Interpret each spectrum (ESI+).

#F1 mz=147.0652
ms2 = [(55.0184, 11, "C3H3O+ (loss of C3H8O3)"), (57.0339, 12, "C3H5O+ (loss of C3H6O3)"), (61.0288, 10, "C2H5O2+ (loss of C4H6O2)"), (69.0338, 100, "C4H5O+ (loss of C2H6O3)"), (71.0495, 16, "C4H7O+ (loss of C2H4O3)"), (81.0336, 11, "C5H5O+ (loss of CH6O3)"), (83.0493, 36, "C5H7O+ (loss of CH2O2 + H2O)"), (84.9598, 11), (85.0285, 41, "C4H5O2+ (loss of C2H6O2)"), (88.9526, 26), (97.0077, 21), (103.0390, 49, "C4H7O3+ (loss of C2H4O)"), (111.0443, 17, "C6H7O2+ (loss of 2 H2O)"), (122.0193, 11), (123.9644, 26), (124.0150, 83), (142.0254, 11), (147.0655, 98, "C6H11O4+ (precursor)")]
Assignment: Composition C6H11O4+; not identified further. May be an in-source fragment. RT 104 s.

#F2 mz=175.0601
ms2 = [(55.0548, 18, "C4H7+"), (57.0340, 26, "C3H5O+"), (69.0338, 100, "C4H5O+"), (83.0493, 71, "C5H7O+ (loss of C2H4O4)"), (85.0286, 37, "C4H5O2+ (loss of C3H6O3)"), (87.0441, 44, "C4H7O2+ (loss of C3H4O3)"), (92.9004, 23), (97.0078, 20), (99.0441, 23, "C5H7O2+ (loss of C2H4O3)"), (103.0390, 21, "C4H7O3+ (loss of C3H4O2)"), (106.9919, 45), (111.0441, 33, "C6H7O2+ (loss of CH2O2 + H2O)"), (125.0026, 98), (129.0549, 26, "C6H9O3+ (loss of CH2O2)"), (133.9272, 26), (147.0652, 50, "C6H11O4+ (loss of CO)"), (151.9377, 75), (158.0031, 20)]
Assignment: Composition C7H11O5+; not identified further. RT 106 s.
Ranked candidates: O=COC1COC2C(O)COC12 as [M+H]+, p=29% | O=COC(CO)C1OCC(O)C1O as [M+H-H2O]+, p=6% | [2-(3,4-dihydroxyoxolan-2-yl)-2-hydroxyethyl] formate, O=COCC(O)C1OCC(O)C1O as [M+H-H2O]+, p=3% | not listed, p=62%

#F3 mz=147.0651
ms2 = [(55.0548, 8, "C4H7+ (loss of C2H4O4)"), (57.0340, 10, "C3H5O+ (loss of C3H6O3)"), (61.0287, 13, "C2H5O2+ (loss of C4H6O2)"), (69.0338, 97, "C4H5O+ (loss of C2H6O3)"), (71.0494, 20, "C4H7O+ (loss of C2H4O3)"), (83.0493, 30, "C5H7O+ (loss of CH2O2 + H2O)"), (84.9599, 16), (85.0285, 42, "C4H5O2+ (loss of C2H6O2)"), (87.0441, 9, "C4H7O2+ (loss of C2H4O2)"), (88.9526, 20), (97.0076, 13), (103.0390, 43, "C4H7O3+ (loss of C2H4O)"), (111.0441, 15, "C6H7O2+ (loss of 2 H2O)"), (122.0191, 12), (123.9644, 24), (124.0150, 90), (142.0259, 12), (147.0652, 100, "C6H11O4+ (precursor)")]
Assignment: Composition C6H11O4+; not identified further. May be an in-source fragment. RT 114 s.

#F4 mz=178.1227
ms2 = [(58.0655, 18, "C3H8N+"), (64.9197, 2), (73.0287, 25), (81.8811, 2), (88.0215, 9), (91.0542, 5, "C7H7+ (loss of C4H9NO)"), (119.0491, 50, "C8H7O+ (loss of C3H9N)"), (128.9505, 3), (129.0214, 2), (146.9625, 2), (155.9750, 17), (172.9524, 5), (178.1227, 100, "C11H16NO+ (precursor)")]
Assignment: Composition C11H16NO+; not identified further. RT 129 s.
Ranked candidates for C11H16NO [M]+: trimethyl(phenacyl)azanium, C[N+](C)(C)CC(=O)c1ccccc1, p=40% | (2-formylphenyl)methyl-trimethylazanium, C[N+](C)(C)Cc1ccccc1C=O, p=14% | (3-formylphenyl)methyl-trimethylazanium, C[N+](C)(C)Cc1cccc(C=O)c1, p=10% | (4-formylphenyl)methyl-trimethylazanium, C[N+](C)(C)Cc1ccc(C=O)cc1, p=3% | not listed, p=33%

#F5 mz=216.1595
ms2 = [(56.0500, 8, "C3H6N+"), (72.0811, 38, "C4H10N+"), (74.0603, 100, "C3H8NO+"), (76.0396, 30, "C2H6NO2+"), (81.0700, 13, "C6H9+"), (95.0856, 8, "C7H11+"), (100.0757, 33, "C5H10NO+"), (101.0599, 8, "C5H9O2+"), (111.0440, 40, "C6H7O2+"), (123.1171, 26, "C9H15+ (loss of C2H7NO3)"), (127.0754, 8, "C7H11O2+ (loss of C4H11NO)"), (129.0542, 11, "C6H9O3+ (loss of C5H13N)"), (133.9276, 10), (142.1219, 8, "C8H16NO+ (loss of C3H6O2)"), (151.9371, 23), (155.0703, 66), (157.0257, 24), (173.0808, 54)]
Assignment: C11H22NO3+; most likely C11H21NO3 as [M+H]+. No structure assigned. RT 129 s.

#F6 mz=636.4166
ms2 = [(87.0445, 21, "C4H7O2+"), (89.0598, 100, "C4H9O2+"), (96.0120, 4), (103.0396, 32, "C4H7O3+"), (131.0707, 9, "C6H11O3+"), (133.0860, 62, "C6H13O3+"), (177.1132, 9, "C8H17O4+"), (191.0924, 7, "C8H15O5+")]
Assignment: C28H62NO14+; most likely C28H58O14 as [M+NH4]+. No structure assigned. Likely class: Organooxygen compounds. RT 130 s.
Ranked candidates for C28H58O14 [M+NH4]+: CCOCCOCCOCCOCCOCCOCCOCCOCCOCCOCCOCCOCCOCCO, p=19% | OCCOCCOCCOCCOCCOCCOCCCCOCCOCCOCCOCCOCCOCCO (in silico), p=13% | not listed, p=68%

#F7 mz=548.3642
ms2 = [(59.0495, 2), (87.0442, 15, "C4H7O2+"), (89.0598, 100, "C4H9O2+"), (96.9468, 2), (133.0859, 72, "C6H13O3+"), (172.0431, 3), (177.1122, 18, "C8H17O4+"), (191.1264, 3), (255.9900, 3), (280.7524, 3), (350.8215, 3)]
Assignment: C24H54NO12+; most likely C24H50O12 as [M+NH4]+. No structure assigned. Likely class: Organooxygen compounds. RT 138 s.
Ranked candidates for C24H50O12 [M+NH4]+: CCOCCOCCOCCOCCOCCOCCOCCOCCOCCOCCOCCO (in silico), p=13% | not listed, p=87%

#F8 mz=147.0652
ms2 = [(55.0548, 12, "C4H7+ (loss of C2H4O4)"), (57.0340, 10, "C3H5O+ (loss of C3H6O3)"), (61.0289, 11, "C2H5O2+ (loss of C4H6O2)"), (69.0338, 100, "C4H5O+ (loss of C2H6O3)"), (71.0496, 16, "C4H7O+ (loss of C2H4O3)"), (83.0493, 33, "C5H7O+ (loss of CH2O2 + H2O)"), (84.9600, 12), (85.0285, 44, "C4H5O2+ (loss of C2H6O2)"), (88.9528, 12), (97.0079, 11), (99.0442, 10, "C5H7O2+ (loss of CH4O2)"), (103.0390, 45, "C4H7O3+ (loss of C2H4O)"), (111.0439, 15, "C6H7O2+ (loss of 2 H2O)"), (122.0192, 11), (123.9645, 48), (124.0150, 97), (142.0262, 12), (147.0652, 82, "C6H11O4+ (precursor)")]
Assignment: Composition C6H11O4+; not identified further. RT 144 s.
Ranked candidates: Isosorbide, OC1COC2C(O)COC12 as [M+H]+, p=21% | 1,5-anhydro-glucitol, OCC1OCC(O)C(O)C1O as [M+H-H2O]+, p=8% | Arabino-2-deoxyhexose, OCC1OC(O)CC(O)C1O as [M+H-H2O]+, p=7% | 2-[(1R)-1,2-dihydroxyethyl]oxolane-3,4-diol, OCC(O)C1OCC(O)C1O as [M+H-H2O]+, p=5% | 5-[(1R)-1,2-dihydroxyethyl]oxolane-2,4-diol, OCC(O)C1OC(O)CC1O as [M+H-H2O]+, p=3% | not listed, p=56%

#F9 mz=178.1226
ms2 = [(58.0656, 20, "C3H8N+"), (59.0499, 6, "C3H7O+"), (73.0286, 25), (88.0220, 13), (89.0603, 3), (91.0542, 18, "C7H7+ (loss of C4H9NO)"), (114.9487, 3), (119.0492, 52, "C8H7O+ (loss of C3H9N)"), (119.0860, 2, "C9H11+ (loss of C2H5NO)"), (120.0528, 3), (128.9507, 3), (155.9754, 14), (172.9528, 4), (178.1225, 100, "C11H16NO+ (precursor)")]
Assignment: Composition C11H16NO+; not identified further. RT 147 s.
Ranked candidates for C11H16NO [M]+: trimethyl(phenacyl)azanium, C[N+](C)(C)CC(=O)c1ccccc1, p=40% | (2-formylphenyl)methyl-trimethylazanium, C[N+](C)(C)Cc1ccccc1C=O, p=14% | (3-formylphenyl)methyl-trimethylazanium, C[N+](C)(C)Cc1cccc(C=O)c1, p=10% | (4-formylphenyl)methyl-trimethylazanium, C[N+](C)(C)Cc1ccc(C=O)cc1, p=3% | not listed, p=33%

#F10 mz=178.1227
ms2 = [(58.0656, 21, "C3H8N+"), (73.0287, 29), (88.0220, 12), (89.0601, 3), (91.0543, 15, "C7H7+ (loss of C4H9NO)"), (95.8891, 2), (107.9215, 2), (119.0491, 46, "C8H7O+ (loss of C3H9N)"), (128.9511, 3), (146.9613, 2), (155.9748, 4), (172.9526, 3), (178.1225, 100, "C11H16NO+ (precursor)")]
Assignment: Composition C11H16NO+; not identified further. RT 174 s.
Ranked candidates for C11H16NO [M]+: trimethyl(phenacyl)azanium, C[N+](C)(C)CC(=O)c1ccccc1, p=40% | (2-formylphenyl)methyl-trimethylazanium, C[N+](C)(C)Cc1ccccc1C=O, p=14% | (3-formylphenyl)methyl-trimethylazanium, C[N+](C)(C)Cc1cccc(C=O)c1, p=10% | (4-formylphenyl)methyl-trimethylazanium, C[N+](C)(C)Cc1ccc(C=O)cc1, p=3% | not listed, p=33%

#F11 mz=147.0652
ms2 = [(55.0184, 9, "C3H3O+ (loss of C3H8O3)"), (55.0548, 9, "C4H7+ (loss of C2H4O4)"), (57.0340, 10, "C3H5O+ (loss of C3H6O3)"), (61.0289, 11, "C2H5O2+ (loss of C4H6O2)"), (64.9276, 12), (69.0338, 100, "C4H5O+ (loss of C2H6O3)"), (71.0494, 19, "C4H7O+ (loss of C2H4O3)"), (81.0336, 11, "C5H5O+ (loss of CH6O3)"), (83.0493, 34, "C5H7O+ (loss of CH2O2 + H2O)"), (85.0285, 44, "C4H5O2+ (loss of C2H6O2)"), (87.0441, 8, "C4H7O2+ (loss of C2H4O2)"), (103.0389, 38, "C4H7O3+ (loss of C2H4O)"), (105.9539, 11), (111.0441, 18, "C6H7O2+ (loss of 2 H2O)"), (123.9644, 89), (124.0149, 92), (142.0257, 10), (147.0653, 86, "C6H11O4+ (precursor)")]
Assignment: Composition C6H11O4+; not identified further. RT 184 s.
Ranked candidates: Isosorbide, OC1COC2C(O)COC12 as [M+H]+, p=21% | 1,5-anhydro-glucitol, OCC1OCC(O)C(O)C1O as [M+H-H2O]+, p=8% | Arabino-2-deoxyhexose, OCC1OC(O)CC(O)C1O as [M+H-H2O]+, p=7% | 2-[(1R)-1,2-dihydroxyethyl]oxolane-3,4-diol, OCC(O)C1OCC(O)C1O as [M+H-H2O]+, p=5% | 5-[(1R)-1,2-dihydroxyethyl]oxolane-2,4-diol, OCC(O)C1OC(O)CC1O as [M+H-H2O]+, p=3% | not listed, p=56%

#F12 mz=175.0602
ms2 = [(55.0548, 22, "C4H7+"), (57.0341, 8, "C3H5O+"), (61.0290, 19, "C2H5O2+"), (69.0338, 100, "C4H5O+"), (81.0338, 17, "C5H5O+ (loss of C2H6O4)"), (83.0493, 76, "C5H7O+ (loss of C2H4O4)"), (85.0285, 34, "C4H5O2+ (loss of C3H6O3)"), (87.0441, 44, "C4H7O2+ (loss of C3H4O3)"), (99.0444, 21, "C5H7O2+ (loss of C2H4O3)"), (103.0391, 19, "C4H7O3+ (loss of C3H4O2)"), (111.0438, 35, "C6H7O2+ (loss of CH2O2 + H2O)"), (125.0028, 8), (129.0546, 25, "C6H9O3+ (loss of CH2O2)"), (131.0857, 17), (133.9270, 9), (147.0652, 40, "C6H11O4+ (loss of CO)"), (151.9376, 35), (175.0606, 15, "C7H11O5+ (precursor)")]
Assignment: Composition C7H11O5+; not identified further. RT 190 s.

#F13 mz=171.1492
ms2 = [(55.0548, 8, "C4H7+"), (69.0703, 8, "C5H9+"), (72.0447, 52, "C3H6NO+ (loss of C6H13N)"), (72.0811, 4, "C4H10N+ (loss of C5H9NO)"), (83.0857, 17, "C6H11+ (loss of C3H8N2O)"), (88.9527, 47), (89.0710, 81, "C3H9N2O+ (loss of C6H10)"), (89.9400, 4), (100.1121, 92, "C6H14N+ (loss of C3H5NO)"), (106.9633, 13), (107.9505, 11), (113.1071, 14, "C6H13N2+ (loss of C3H6O)"), (125.9608, 15), (130.0613, 13), (130.9664, 27), (142.1466, 53), (148.9770, 63), (171.1493, 100, "C9H19N2O+ (precursor)")]
Assignment: C9H19N2O+; most likely C9H18N2O as [M+H]+. No structure assigned. RT 191 s.
Ranked candidates for C9H18N2O [M+H]+: 3-Cyclohexyl-1,1-dimethylurea, CN(C)C(=O)NC1CCCCC1, p=33% | 1-Cyclohexyl-3-ethylurea, CCNC(=O)NC1CCCCC1, p=4% | not listed, p=63%

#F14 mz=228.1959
ms2 = [(55.0548, 21, "C4H7+"), (67.0547, 34, "C5H7+"), (69.0702, 20, "C5H9+"), (81.0701, 45, "C6H9+"), (83.0856, 36, "C6H11+"), (84.9598, 11), (93.0699, 16, "C7H9+"), (95.0856, 100, "C7H11+"), (97.1014, 29, "C7H13+"), (109.1013, 66, "C8H13+"), (111.0807, 12, "C7H11O+"), (133.1013, 31, "C10H13+ (loss of C3H13NO2)"), (147.1171, 11, "C11H15+ (loss of C2H11NO2)"), (163.9399, 20), (175.1485, 63, "C13H19+ (loss of 2 H2O + NH3)"), (181.9510, 12), (193.1586, 23, "C13H21O+ (loss of H2O + NH3)"), (228.1960, 10, "C13H26NO2+ (precursor)")]
Assignment: Composition C13H26NO2+; not identified further. RT 192 s.

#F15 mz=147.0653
ms2 = [(57.0339, 10, "C3H5O+ (loss of C3H6O3)"), (61.0288, 12, "C2H5O2+ (loss of C4H6O2)"), (64.9276, 16), (69.0338, 100, "C4H5O+ (loss of C2H6O3)"), (71.0494, 17, "C4H7O+ (loss of C2H4O3)"), (73.0288, 7, "C3H5O2+ (loss of C3H6O2)"), (81.0337, 9, "C5H5O+ (loss of CH6O3)"), (83.0493, 28, "C5H7O+ (loss of CH2O2 + H2O)"), (85.0285, 42, "C4H5O2+ (loss of C2H6O2)"), (87.0441, 9, "C4H7O2+ (loss of C2H4O2)"), (99.0442, 4, "C5H7O2+ (loss of CH4O2)"), (103.0391, 40, "C4H7O3+ (loss of C2H4O)"), (105.9538, 9), (111.0442, 18, "C6H7O2+ (loss of 2 H2O)"), (123.9645, 98), (124.0150, 81), (142.0259, 10), (147.0653, 98, "C6H11O4+ (precursor)")]
Assignment: Composition C6H11O4+; not identified further. RT 195 s.
Ranked candidates: Isosorbide, OC1COC2C(O)COC12 as [M+H]+, p=21% | 1,5-anhydro-glucitol, OCC1OCC(O)C(O)C1O as [M+H-H2O]+, p=8% | Arabino-2-deoxyhexose, OCC1OC(O)CC(O)C1O as [M+H-H2O]+, p=7% | 2-[(1R)-1,2-dihydroxyethyl]oxolane-3,4-diol, OCC(O)C1OCC(O)C1O as [M+H-H2O]+, p=5% | 5-[(1R)-1,2-dihydroxyethyl]oxolane-2,4-diol, OCC(O)C1OC(O)CC1O as [M+H-H2O]+, p=3% | not listed, p=56%

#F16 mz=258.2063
ms2 = [(69.0702, 6, "C5H9+"), (81.0701, 9, "C6H9+"), (83.0859, 7, "C6H11+"), (95.0856, 15, "C7H11+"), (97.1014, 5, "C7H13+"), (107.0857, 5, "C8H11+"), (109.1012, 5, "C8H13+"), (121.1011, 10, "C9H13+"), (135.1171, 5, "C10H15+"), (138.1279, 6, "C9H16N+"), (174.0551, 8), (177.1638, 13, "C13H21+ (loss of CH7NO3)"), (194.1906, 25, "C13H24N+ (loss of CH2O2 + H2O)"), (195.1754, 5, "C13H23O+ (loss of CH5NO2)"), (212.2012, 5, "C13H26NO+ (loss of CH2O2)"), (222.1861, 5, "C14H24NO+ (loss of 2 H2O)"), (240.1959, 100, "C14H26NO2+ (loss of H2O)"), (241.2007, 6)]
Assignment: C14H28NO3+; most likely C14H27NO3 as [M+H]+. No structure assigned. Likely class: Fatty Acyls. RT 195 s.
Ranked candidates for C14H27NO3 [M+H]+: 14-amino-14-oxotetradecanoic acid, NC(=O)CCCCCCCCCCCCC(=O)O (in silico), p=12% | 14-amino-7-oxotetradecanoic acid, NCCCCCCCC(=O)CCCCCC(=O)O, p=6% | not listed, p=82%

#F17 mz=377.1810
ms2 = [(59.0499, 5, "C3H7O+"), (69.0338, 100, "C4H5O+"), (70.0376, 2), (81.0702, 6, "C6H9+"), (87.0442, 26, "C4H7O2+"), (95.0855, 3), (101.0596, 19, "C5H9O2+"), (119.0709, 5, "C5H11O3+"), (155.0704, 18, "C8H11O3+"), (173.0816, 5, "C8H13O4+"), (205.1089, 3), (347.8251, 2)]
Assignment: C17H29O9+; most likely C17H28O9 as [M+H]+. No structure assigned. Likely class: Carboxylic acids and derivatives. RT 205 s.
Ranked candidates for C17H28O9 [M+H]+: COC(=O)CC(C)OC(=O)CC(C)OC(=O)CC(C)OC(=O)CC(C)O (in silico), p=15% | COC(C)CC(=O)OC(C)CC(=O)OC(C)CC(=O)OC(C)CC(=O)O (in silico), p=3% | not listed, p=82%

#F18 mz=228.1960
ms2 = [(55.0550, 17, "C4H7+"), (57.0707, 23, "C4H9+"), (67.0549, 75, "C5H7+"), (69.0706, 60, "C5H9+"), (79.0548, 18, "C6H7+"), (81.0703, 59, "C6H9+"), (83.0861, 64, "C6H11+"), (84.9602, 32), (93.0701, 17, "C7H9+"), (95.0854, 100, "C7H11+"), (97.0652, 18, "C6H9O+"), (109.1017, 80, "C8H13+"), (119.0856, 20, "C9H11+"), (163.9407, 63), (175.1489, 29, "C13H19+ (loss of 2 H2O + NH3)"), (181.9521, 24), (186.9564, 23), (187.0038, 22)]
Assignment: Composition C13H26NO2+; not identified further. RT 222 s.

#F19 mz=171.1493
ms2 = [(55.0548, 8, "C4H7+"), (69.0705, 4, "C5H9+"), (72.0447, 53, "C3H6NO+ (loss of C6H13N)"), (72.0811, 4), (83.0857, 15, "C6H11+ (loss of C3H8N2O)"), (88.9528, 27), (89.0711, 76, "C3H9N2O+ (loss of C6H10)"), (89.9398, 5), (100.1121, 100, "C6H14N+ (loss of C3H5NO)"), (106.9633, 8), (111.0552, 4), (113.1075, 18, "C6H13N2+ (loss of C3H6O)"), (125.9614, 8), (130.0613, 20), (130.9666, 15), (142.1467, 55), (148.9773, 33), (171.1495, 100, "C9H19N2O+ (precursor)")]
Assignment: C9H19N2O+; most likely C9H18N2O as [M+H]+. No structure assigned. RT 224 s.
Ranked candidates for C9H18N2O [M+H]+: 3-Cyclohexyl-1,1-dimethylurea, CN(C)C(=O)NC1CCCCC1, p=33% | 1-Cyclohexyl-3-ethylurea, CCNC(=O)NC1CCCCC1, p=4% | not listed, p=63%

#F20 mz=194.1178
ms2 = [(58.0657, 17, "C3H8N+"), (89.0598, 3), (95.0492, 10, "C6H7O+ (loss of C5H9NO)"), (107.0492, 3, "C7H7O+ (loss of C4H9NO)"), (121.0287, 1), (123.0805, 2), (135.0442, 53, "C8H7O2+ (loss of C3H9N)"), (136.0479, 2), (149.0600, 3, "C9H9O2+ (loss of C2H7N)"), (167.0706, 13), (194.1179, 100, "C11H16NO2+ (precursor)")]
Assignment: Composition C11H16NO2+; not identified further. RT 233 s.

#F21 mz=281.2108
ms2 = [(67.0547, 22, "C5H7+"), (69.0338, 38, "C4H5O+"), (81.0704, 25, "C6H9+"), (95.0856, 31, "C7H11+"), (105.0702, 19, "C8H9+"), (107.0858, 57, "C8H11+"), (109.1012, 19, "C8H13+"), (111.0443, 20, "C6H7O2+"), (119.0859, 31, "C9H11+"), (133.0650, 47, "C9H9O+"), (133.1015, 23, "C10H13+"), (135.0805, 100, "C9H11O+"), (137.0964, 11, "C9H13O+"), (147.1171, 24, "C11H15+"), (151.1121, 25, "C10H15O+"), (203.1799, 11, "C15H23+ (loss of C2H6O3)"), (249.1853, 23, "C16H25O2+ (loss of CH4O)"), (281.2110, 18, "C17H29O3+ (precursor)")]
Assignment: Composition C17H29O3+; not identified further. RT 240 s.

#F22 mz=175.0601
ms2 = [(55.0548, 27, "C4H7+"), (57.0340, 19, "C3H5O+"), (61.0287, 9, "C2H5O2+"), (69.0338, 100, "C4H5O+"), (71.0496, 7, "C4H7O+"), (81.0337, 21, "C5H5O+ (loss of C2H6O4)"), (83.0493, 90, "C5H7O+ (loss of C2H4O4)"), (85.0284, 33, "C4H5O2+ (loss of C3H6O3)"), (87.0443, 48, "C4H7O2+ (loss of C3H4O3)"), (99.0442, 24, "C5H7O2+ (loss of C2H4O3)"), (103.0391, 8, "C4H7O3+ (loss of C3H4O2)"), (111.0442, 38, "C6H7O2+ (loss of CH2O2 + H2O)"), (129.0545, 27, "C6H9O3+ (loss of CH2O2)"), (133.9274, 5), (134.0601, 5), (147.0653, 47, "C6H11O4+ (loss of CO)"), (151.9375, 31), (175.0611, 9, "C7H11O5+ (precursor)")]
Assignment: Composition C7H11O5+; not identified further. RT 242 s.

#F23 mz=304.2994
ms2 = [(58.0656, 17, "C3H8N+"), (69.0707, 2), (71.0351, 1), (90.9767, 3), (91.0543, 54, "C7H7+"), (94.0006, 1), (101.0713, 2), (159.1837, 2), (212.2377, 26, "C14H30N+ (loss of C7H8)"), (285.1829, 2), (304.3000, 100, "C21H38N+ (precursor)")]
Assignment: Composition C21H38N+; not identified further. Likely class: Benzene and substituted derivatives. RT 243 s.

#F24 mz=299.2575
ms2 = [(55.0548, 26, "C4H7+"), (57.0704, 68, "C4H9+"), (67.0545, 43, "C5H7+"), (69.0701, 59, "C5H9+"), (71.0859, 60, "C5H11+"), (81.0701, 100, "C6H9+"), (83.0857, 79, "C6H11+"), (89.0598, 26), (95.0856, 81, "C7H11+"), (97.1011, 62, "C7H13+"), (102.0915, 27), (107.0856, 30, "C8H11+"), (109.1014, 44, "C8H13+"), (111.1168, 39, "C8H15+"), (123.1168, 52, "C9H15+"), (141.1273, 34, "C9H17O+"), (229.1222, 33), (245.2267, 26, "C18H29+ (loss of 3 H2O)")]
Assignment: Composition C18H35O3+; not identified further. Likely class: Fatty Acyls. RT 248 s.

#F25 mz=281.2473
ms2 = [(55.0549, 25, "C4H7+"), (57.0704, 47, "C4H9+"), (67.0549, 34, "C5H7+"), (69.0703, 88, "C5H9+"), (71.0858, 39, "C5H11+"), (81.0701, 100, "C6H9+"), (83.0857, 65, "C6H11+"), (93.0701, 12, "C7H9+"), (95.0856, 85, "C7H11+"), (97.1015, 28, "C7H13+"), (107.0860, 28, "C8H11+"), (109.1012, 43, "C8H13+"), (119.0864, 12, "C9H11+"), (121.1015, 19, "C9H13+"), (123.1171, 22, "C9H15+"), (133.1018, 29, "C10H13+"), (135.0811, 27, "C9H11O+"), (135.1170, 13, "C10H15+")]
Assignment: Composition C18H33O2+; not identified further. Likely class: Fatty Acyls. RT 248 s.

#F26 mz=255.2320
ms2 = [(55.0548, 39, "C4H7+"), (57.0704, 99, "C4H9+"), (69.0703, 99, "C5H9+"), (71.0858, 60, "C5H11+"), (81.0701, 93, "C6H9+"), (83.0858, 100, "C6H11+"), (93.0701, 43, "C7H9+"), (95.0858, 62, "C7H11+"), (97.1012, 71, "C7H13+"), (107.0857, 39, "C8H11+"), (109.1014, 64, "C8H13+"), (121.1012, 71, "C9H13+"), (123.1172, 41, "C9H15+"), (135.1169, 64, "C10H15+"), (139.1118, 41, "C9H15O+"), (149.1329, 56), (195.1383, 47), (219.2115, 65, "C16H27+ (loss of 2 H2O)")]
Assignment: Composition C16H31O2+; not identified further. Likely class: Fatty Acyls. RT 253 s.

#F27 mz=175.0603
ms2 = [(55.0548, 28, "C4H7+"), (57.0341, 17, "C3H5O+"), (61.0290, 9, "C2H5O2+"), (68.0751, 4), (69.0338, 100, "C4H5O+"), (71.0497, 8, "C4H7O+"), (81.0337, 22, "C5H5O+ (loss of C2H6O4)"), (83.0494, 81, "C5H7O+ (loss of C2H4O4)"), (85.0287, 38, "C4H5O2+ (loss of C3H6O3)"), (87.0442, 48, "C4H7O2+ (loss of C3H4O3)"), (92.9000, 9), (99.0441, 26, "C5H7O2+ (loss of C2H4O3)"), (111.0441, 48, "C6H7O2+ (loss of CH2O2 + H2O)"), (129.0551, 32, "C6H9O3+ (loss of CH2O2)"), (133.9276, 7), (147.0652, 46, "C6H11O4+ (loss of CO)"), (151.9375, 29), (175.0603, 16, "C7H11O5+ (precursor)")]
Assignment: Composition C7H11O5+; not identified further. RT 264 s.

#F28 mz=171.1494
ms2 = [(55.0548, 9, "C4H7+"), (69.0702, 6, "C5H9+"), (72.0447, 51, "C3H6NO+ (loss of C6H13N)"), (72.0811, 2), (83.0858, 19, "C6H11+ (loss of C3H8N2O)"), (88.9080, 2), (88.9528, 3), (89.0710, 70, "C3H9N2O+ (loss of C6H10)"), (100.1122, 50, "C6H14N+ (loss of C3H5NO)"), (111.0553, 2), (113.1069, 2), (126.1281, 2), (130.0613, 23), (130.9665, 4), (142.1465, 8), (147.9456, 2), (148.9769, 13), (171.1494, 100, "C9H19N2O+ (precursor)")]
Assignment: C9H19N2O+; most likely C9H18N2O as [M+H]+. No structure assigned. RT 269 s.

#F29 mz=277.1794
ms2 = [(57.0704, 20, "C4H9+"), (67.0543, 22, "C5H7+"), (69.0703, 18, "C5H9+"), (79.0544, 18, "C6H7+"), (81.0338, 14, "C5H5O+"), (81.0699, 22, "C6H9+"), (93.0696, 24, "C7H9+"), (95.0492, 14, "C6H7O+"), (105.0701, 7, "C8H9+"), (107.0854, 15, "C8H11+"), (109.1013, 13, "C8H13+"), (119.0855, 13, "C9H11+"), (121.1013, 12, "C9H13+"), (135.1168, 7, "C10H15+"), (147.1172, 14, "C11H15+"), (151.1119, 27, "C10H15O+"), (235.1694, 72, "C15H23O2+ (loss of C2H2O)"), (277.1797, 100, "C17H25O3+ (precursor)")]
Assignment: Composition C17H25O3+; not identified further. RT 272 s.

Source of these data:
Source given for the study: environmental samples
Instrument: Q Exactive
Preparation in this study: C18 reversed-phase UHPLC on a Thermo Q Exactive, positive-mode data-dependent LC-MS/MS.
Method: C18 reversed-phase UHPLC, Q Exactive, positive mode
Study: EMP 500 Metabolomics
